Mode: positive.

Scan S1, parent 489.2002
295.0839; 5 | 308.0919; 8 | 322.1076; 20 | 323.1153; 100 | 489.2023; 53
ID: Unknown. It comes off at 202 s.

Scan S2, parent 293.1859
55.0550; 4 | 83.0862; 5 <C6H11+> | 108.0812; 34 <C7H10N+> | 126.0915; 8 <C7H12NO+> | 150.0915; 12 <C9H12NO+> | 168.1021; 100 <C9H14NO2+> | 275.1749; 4 | 293.1856; 5 <C16H25N2O3+ precursor>
ID: Composition C16H25N2O3+; not identified further. It comes off at 208 s.

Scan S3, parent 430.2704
83.0864; 7 <C6H11+> | 108.0812; 4 | 126.0918; 7 <C7H12NO+> | 138.0914; 7 <C8H12NO+> | 166.0867; 9 <C9H12NO2+> | 168.1019; 14 <C9H14NO2+> | 180.1020; 100 <C10H14NO2+> | 242.1544; 4 | 245.1641; 6 | 287.1750; 9 | 288.1594; 8 <C17H22NO3+> | 293.1861; 3 | 305.1864; 24 <C17H25N2O3+> | 430.2739; 11 <C24H36N3O4+ precursor>
ID: Composition C24H36N3O4+; not identified further. It comes off at 221 s.

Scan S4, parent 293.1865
83.0863; 4 | 95.0859; 3 | 108.0812; 30 <C7H10N+> | 126.0916; 6 <C7H12NO+> | 150.0915; 14 <C9H12NO+> | 168.1021; 100 <C9H14NO2+> | 275.1748; 6 | 293.1848; 7 <C16H25N2O3+ precursor>
ID: Composition C16H25N2O3+; not identified further. It comes off at 240 s.

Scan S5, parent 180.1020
110.0967; 2 <C7H12N+> | 119.0854; 1 <C9H11+> | 120.0811; 11 <C8H10N+> | 121.0891; 6 <C8H11N+•> | 134.0964; 2 <C9H12N+> | 134.1054; 1 | 136.1120; 3 <C9H14N+> | 138.0915; 13 <C8H12NO+> | 152.0527; 2 | 162.0908; 5 | 180.1019; 100 <C10H14NO2+ precursor>
ID: Composition C10H14NO2+; not identified further. It comes off at 245 s.

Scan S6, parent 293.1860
83.0862; 4 <C6H11+> | 108.0812; 33 <C7H10N+> | 126.0916; 6 <C7H12NO+> | 150.0915; 13 <C9H12NO+> | 168.1021; 100 <C9H14NO2+> | 275.1753; 5 <C16H23N2O2+> | 293.1854; 6 <C16H25N2O3+ precursor>
ID: Composition C16H25N2O3+; not identified further. It comes off at 264 s.

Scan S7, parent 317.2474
55.0551; 10 <C4H7+> | 67.0550; 35 <C5H7+> | 69.0706; 14 <C5H9+> | 71.0863; 17 <C5H11+> | 79.0548; 17 <C6H7+> | 81.0342; 31 <C5H5O+> | 81.0705; 27 <C6H9+> | 83.0862; 11 <C6H11+> | 91.0549; 13 <C7H7+> | 93.0705; 24 <C7H9+> | 95.0497; 25 <C6H7O+> | 95.0861; 19 <C7H11+> | 99.0809; 14 <C6H11O+> | 105.0704; 18 <C8H9+> | 107.0496; 8 <C7H7O+> | 107.0859; 17 <C8H11+> | 109.1016; 26 <C8H13+> | 117.0704; 9 <C9H9+> | 119.0858; 14 <C9H11+> | 121.0651; 26 <C8H9O+> | 121.1015; 13 <C9H13+> | 123.1171; 7 <C9H15+> | 131.0858; 16 <C10H11+> | 133.1012; 15 <C10H13+> | 135.0803; 9 <C9H11O+> | 135.1172; 10 <C10H15+> | 145.1014; 15 <C11H13+> | 147.1167; 10 <C11H15+> | 159.1171; 8 <C12H15+> | 161.1323; 7 <C12H17+> | 180.1021; 8 | 185.1329; 8 <C14H17+> | 203.1430; 11 <C14H19O+> | 233.1536; 11 <C15H21O2+> | 299.2370; 18 <C21H31O+> | 317.2476; 100 <C21H33O2+ precursor>
ID: Composition C21H33O2+; not identified further. It comes off at 267 s.
Chance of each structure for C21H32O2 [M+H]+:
CCCCCC(=O)C=CC=CCCCCCCCc1ccco1 (in silico) 11%
other 89%

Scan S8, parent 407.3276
69.0708; 7 <C5H9+> | 72.0451; 4 <C3H6NO+> | 72.0816; 23 <C4H10N+> | 81.0706; 12 <C6H9+> | 91.0548; 5 <C7H7+> | 93.0707; 7 <C7H9+> | 95.0863; 11 <C7H11+> | 105.0706; 6 <C8H9+> | 107.0492; 4 <C7H7O+> | 107.0859; 7 <C8H11+> | 109.1016; 5 <C8H13+> | 112.0762; 4 | 114.0917; 100 <C6H12NO+> | 115.0869; 13 <C5H11N2O+> | 119.0857; 7 <C9H11+> | 121.1018; 6 <C9H13+> | 131.1180; 60 <C6H15N2O+> | 133.1017; 8 <C10H13+> | 147.0808; 5 <C10H11O+> | 157.0980; 13 <C7H13N2O2+> | 161.1332; 4 <C12H17+> | 175.1481; 6 <C13H19+> | 201.1634; 6 <C15H21+> | 205.1587; 6 <C14H21O+> | 231.2119; 7 <C17H27+> | 259.2057; 22 <C18H27O+> | 281.2265; 4 <C21H29+> | 319.1498; 8 | 324.3641; 4 | 336.1232; 25 | 347.2213; 4 | 348.2900; 16 <C22H38NO2+> | 365.3182; 6 <C22H41N2O2+> | 389.3160; 13 <C24H41N2O2+> | 399.0979; 5 | 407.3294; 18 <C24H43N2O3+ precursor>
ID: Composition C24H43N2O3+; not identified further. It comes off at 268 s.

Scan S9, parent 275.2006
55.0550; 6 <C4H7+> | 67.0550; 8 <C5H7+> | 69.0706; 6 <C5H9+> | 79.0549; 6 <C6H7+> | 81.0341; 4 <C5H5O+> | 81.0706; 10 <C6H9+> | 83.0863; 10 <C6H11+> | 91.0549; 14 <C7H7+> | 93.0706; 9 <C7H9+> | 95.0862; 13 <C7H11+> | 105.0704; 19 <C8H9+> | 107.0862; 12 <C8H11+> | 109.1015; 5 <C8H13+> | 117.0705; 4 <C9H9+> | 119.0860; 24 <C9H11+> | 121.1017; 12 <C9H13+> | 123.1170; 4 <C9H15+> | 131.0860; 8 <C10H11+> | 133.1013; 21 <C10H13+> | 135.1168; 8 <C10H15+> | 145.1015; 11 <C11H13+> | 147.1171; 29 <C11H15+> | 149.0966; 4 <C10H13O+> | 149.1331; 5 <C11H17+> | 150.0914; 9 | 159.1170; 19 <C12H15+> | 161.1327; 12 <C12H17+> | 169.1014; 5 | 173.1324; 8 <C13H17+> | 175.1484; 5 <C13H19+> | 185.1325; 5 <C14H17+> | 203.1433; 4 <C14H19O+> | 239.1797; 5 <C18H23+> | 257.1905; 9 <C18H25O+> | 257.2267; 14 | 275.2009; 100 <C18H27O2+ precursor>
ID: Composition C18H27O2+; not identified further. Class: Fatty Acyls. It comes off at 269 s.

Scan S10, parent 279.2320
55.0550; 6 <C4H7+> | 57.0707; 4 | 67.0550; 53 <C5H7+> | 69.0706; 14 <C5H9+> | 71.0500; 3 | 79.0549; 6 <C6H7+> | 81.0705; 84 <C6H9+> | 83.0862; 8 <C6H11+> | 93.0705; 12 <C7H9+> | 95.0861; 100 <C7H11+> | 97.0653; 4 <C6H9O+> | 97.1019; 4 <C7H13+> | 105.0705; 3 | 107.0860; 10 <C8H11+> | 109.1016; 85 <C8H13+> | 119.0861; 6 <C9H11+> | 121.1014; 19 <C9H13+> | 123.1171; 35 <C9H15+> | 131.0857; 4 <C10H11+> | 133.1013; 7 <C10H13+> | 135.1169; 11 <C10H15+> | 137.1326; 9 <C10H17+> | 145.1014; 4 <C11H13+> | 147.1167; 4 | 149.0240; 11 | 149.1328; 5 <C11H17+> | 151.1484; 5 <C11H19+> | 159.1172; 3 | 161.1329; 4 | 163.1491; 3 | 173.1328; 7 | 191.1420; 3 | 195.1398; 3 | 243.2105; 5 <C18H27+> | 261.2220; 13 <C18H29O+> | 279.2322; 64 <C18H31O2+ precursor>
ID: Composition C18H31O2+; not identified further. Class: Fatty Acyls. It comes off at 273 s.

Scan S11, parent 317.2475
67.0551; 24 <C5H7+> | 69.0707; 12 <C5H9+> | 71.0863; 13 <C5H11+> | 79.0549; 16 <C6H7+> | 81.0341; 30 <C5H5O+> | 81.0705; 30 <C6H9+> | 85.0290; 26 <C4H5O2+> | 87.0448; 35 <C4H7O2+> | 91.0548; 16 <C7H7+> | 93.0705; 17 <C7H9+> | 95.0496; 11 <C6H7O+> | 95.0862; 29 <C7H11+> | 99.0809; 12 <C6H11O+> | 105.0701; 19 <C8H9+> | 109.1017; 13 <C8H13+> | 113.0601; 14 <C6H9O2+> | 119.0860; 14 <C9H11+> | 121.1017; 18 <C9H13+> | 131.0859; 17 <C10H11+> | 133.1015; 22 <C10H13+> | 135.1169; 12 <C10H15+> | 145.1016; 28 <C11H13+> | 147.1168; 16 <C11H15+> | 149.1326; 10 <C11H17+> | 153.1274; 9 <C10H17O+> | 159.1169; 23 <C12H15+> | 161.1328; 9 <C12H17+> | 171.1168; 12 <C13H15+> | 173.1332; 12 <C13H17+> | 185.1328; 13 <C14H17+> | 187.1486; 11 <C14H19+> | 217.1955; 9 <C16H25+> | 243.2111; 38 <C18H27+> | 281.2262; 10 <C21H29+> | 299.2355; 25 | 317.2475; 100 <C21H33O2+ precursor>
ID: Composition C21H33O2+; not identified further. It comes off at 285 s.
Chance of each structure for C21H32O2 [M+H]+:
5beta-pregnan-3,20-dione, CC(=O)C1CCC2C3CCC4CC(=O)CCC4(C)C3CCC12C 6%
pregn-20-yne-3,17-diol, (3alpha,5beta,17alpha)-, C#CC1(O)CCC2C3CCC4CC(O)CCC4(C)C3CCC21C 5%
other 89%

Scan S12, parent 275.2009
55.0551; 6 <C4H7+> | 57.0707; 5 <C4H9+> | 67.0549; 13 <C5H7+> | 69.0704; 6 <C5H9+> | 79.0547; 9 <C6H7+> | 81.0343; 5 <C5H5O+> | 81.0706; 26 <C6H9+> | 91.0549; 11 <C7H7+> | 93.0704; 22 <C7H9+> | 95.0862; 24 <C7H11+> | 105.0704; 18 <C8H9+> | 107.0861; 23 <C8H11+> | 109.1014; 12 <C8H13+> | 119.0858; 18 <C9H11+> | 121.1017; 22 <C9H13+> | 123.1169; 7 <C9H15+> | 131.0854; 9 <C10H11+> | 133.1015; 26 <C10H13+> | 135.0806; 5 <C9H11O+> | 135.1172; 20 <C10H15+> | 145.1011; 12 <C11H13+> | 147.1174; 21 <C11H15+> | 149.0962; 5 <C10H13O+> | 149.1335; 5 <C11H17+> | 153.0916; 6 <C9H13O2+> | 159.1174; 14 <C12H15+> | 161.1329; 23 <C12H17+> | 167.1069; 7 <C10H15O2+> | 173.1332; 5 <C13H17+> | 175.1486; 9 <C13H19+> | 179.1074; 11 <C11H15O2+> | 193.1230; 5 <C12H17O2+> | 215.1802; 11 <C16H23+> | 239.1797; 17 <C18H23+> | 257.1909; 12 <C18H25O+> | 275.2009; 100 <C18H27O2+ precursor>
ID: Composition C18H27O2+; not identified further. Class: Fatty Acyls. It comes off at 293 s.

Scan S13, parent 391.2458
71.0865; 4 <C5H11+> | 83.0661; 3 | 84.0122; 3 | 145.1003; 3 | 149.0235; 27 <C8H5O3+> | 253.1414; 4 <C12H22NaO4+> | 274.0166; 3 | 295.0331; 3 | 331.2244; 13 <C19H32NaO3+> | 373.2346; 23 | 391.2457; 100 <C21H36NaO5+ precursor>
ID: Ion C21H36NaO5+, likely [M+Na]+ of C21H36O5; structure open. It comes off at 298 s.
Chance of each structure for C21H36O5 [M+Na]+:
Carboprost, CCCCCC(C)(O)C=CC1C(O)CC(O)C1CC=CCCCC(=O)O 17%
other 83%

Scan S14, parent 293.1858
67.0550; 4 <C5H7+> | 81.0705; 6 <C6H9+> | 83.0861; 4 <C6H11+> | 95.0861; 6 <C7H11+> | 108.0812; 31 <C7H10N+> | 109.1014; 3 | 126.0916; 6 <C7H12NO+> | 150.0914; 12 <C9H12NO+> | 168.1020; 100 <C9H14NO2+> | 275.1752; 4 <C16H23N2O2+> | 293.1840; 5 <C16H25N2O3+ precursor>
ID: Composition C16H25N2O3+; not identified further. It comes off at 299 s.

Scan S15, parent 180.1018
56.9655; 1 | 98.0604; 1 <C5H8NO+> | 107.0731; 1 | 110.0968; 2 <C7H12N+> | 113.9636; 1 | 116.9723; 2 | 120.0811; 11 <C8H10N+> | 121.0889; 7 <C8H11N+•> | 132.1121; 1 | 134.0966; 2 <C9H12N+> | 135.1033; 1 | 136.1124; 4 <C9H14N+> | 138.0916; 14 <C8H12NO+> | 138.9594; 1 | 156.9379; 1 | 156.9698; 1 | 162.0914; 6 <C10H12NO+> | 174.9811; 1 | 180.1020; 100 <C10H14NO2+ precursor>
ID: Composition C10H14NO2+; not identified further. It comes off at 300 s.

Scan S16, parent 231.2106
55.0550; 3 <C4H7+> | 57.0707; 1 <C4H9+> | 67.0550; 11 <C5H7+> | 69.0705; 4 <C5H9+> | 71.0861; 1 <C5H11+> | 79.0551; 6 <C6H7+> | 81.0341; 2 | 81.0706; 16 <C6H9+> | 83.0860; 3 <C6H11+> | 85.1011; 2 <C6H13+> | 91.0548; 10 <C7H7+> | 93.0704; 15 <C7H9+> | 95.0861; 17 <C7H11+> | 97.1018; 3 <C7H13+> | 97.8925; 1 | 105.0704; 10 <C8H9+> | 107.0859; 12 <C8H11+> | 109.1015; 11 <C8H13+> | 119.0860; 13 <C9H11+> | 121.1014; 24 <C9H13+> | 123.1170; 5 <C9H15+> | 133.1014; 23 <C10H13+> | 135.1170; 27 <C10H15+> | 137.1323; 3 <C10H17+> | 143.0857; 2 | 147.1168; 15 <C11H15+> | 149.1327; 22 <C11H17+> | 161.1328; 18 <C12H17+> | 163.1486; 4 <C12H19+> | 175.1482; 14 <C13H19+> | 185.1322; 5 | 189.1640; 6 <C14H21+> | 190.0989; 1 | 203.1801; 5 <C15H23+> | 213.1636; 2 | 231.2109; 100 <C17H27+ precursor>
ID: Composition C17H27+; not identified further. It comes off at 300 s.

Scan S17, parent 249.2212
55.0551; 6 | 57.0706; 8 | 67.0550; 27 <C5H7+> | 69.0704; 9 <C5H9+> | 71.0498; 7 <C4H7O+> | 79.0548; 11 <C6H7+> | 81.0705; 54 <C6H9+> | 83.0498; 5 <C5H7O+> | 83.0860; 8 <C6H11+> | 85.0654; 5 <C5H9O+> | 91.0550; 17 <C7H7+> | 93.0706; 22 <C7H9+> | 95.0861; 58 <C7H11+> | 97.0651; 5 <C6H9O+> | 97.1013; 5 <C7H13+> | 99.0808; 4 <C6H11O+> | 105.0702; 12 <C8H9+> | 107.0860; 17 <C8H11+> | 109.1017; 35 <C8H13+> | 119.0859; 23 <C9H11+> | 121.1015; 27 <C9H13+> | 123.1170; 11 <C9H15+> | 133.1014; 20 <C10H13+> | 135.1169; 36 <C10H15+> | 137.0598; 6 | 147.1171; 19 <C11H15+> | 149.1324; 25 <C11H17+> | 151.1480; 5 <C11H19+> | 161.1324; 13 <C12H17+> | 163.1480; 5 <C12H19+> | 175.1483; 10 <C13H19+> | 189.1634; 7 <C14H21+> | 203.1788; 5 | 205.1954; 4 <C15H25+> | 231.2107; 36 <C17H27+> | 249.2213; 100 <C17H29O+ precursor>
ID: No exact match. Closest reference: FA 18:2 ([M+H-H2O]+ 263.2369), shifted by -14.0157 (-CH2). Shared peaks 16, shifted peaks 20. Ion formula C17H29O+. The scaffold is a hypothesis. It comes off at 301 s.

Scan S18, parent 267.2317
55.0550; 15 <C4H7+> | 57.0708; 11 <C4H9+> | 67.0550; 39 <C5H7+> | 69.0342; 9 <C4H5O+> | 69.0706; 28 <C5H9+> | 71.0500; 6 <C4H7O+> | 79.0548; 15 <C6H7+> | 81.0705; 56 <C6H9+> | 83.0498; 6 <C5H7O+> | 83.0861; 30 <C6H11+> | 87.0448; 37 <C4H7O2+> | 91.0550; 13 <C7H7+> | 93.0705; 21 <C7H9+> | 95.0861; 73 <C7H11+> | 97.1017; 17 <C7H13+> | 101.0604; 15 <C5H9O2+> | 107.0860; 20 <C8H11+> | 109.1015; 38 <C8H13+> | 111.1174; 6 <C8H15+> | 119.0855; 13 <C9H11+> | 121.1013; 20 <C9H13+> | 123.1171; 10 <C9H15+> | 133.1015; 18 <C10H13+> | 135.1171; 25 <C10H15+> | 147.1175; 13 | 149.1333; 22 <C11H17+> | 161.1330; 7 | 175.1475; 5 | 178.9493; 5 | 189.1638; 7 <C14H21+> | 231.2108; 11 <C17H27+> | 249.2218; 14 <C17H29O+> | 267.2322; 100 <C17H31O2+ precursor>
ID: Composition C17H31O2+; not identified further. It comes off at 301 s.

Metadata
Species: Homo sapiens
MS platform: Q Exactive
Extract: methanol-water (1:1)
Clinical group: rheumatoid arthritis
Material: feces
Time: visit T3
Method: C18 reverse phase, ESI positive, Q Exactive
Treatment: anti-inflammatory diet
Title: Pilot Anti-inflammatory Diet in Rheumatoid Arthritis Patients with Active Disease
Tags: rheumatoid arthritis, diet
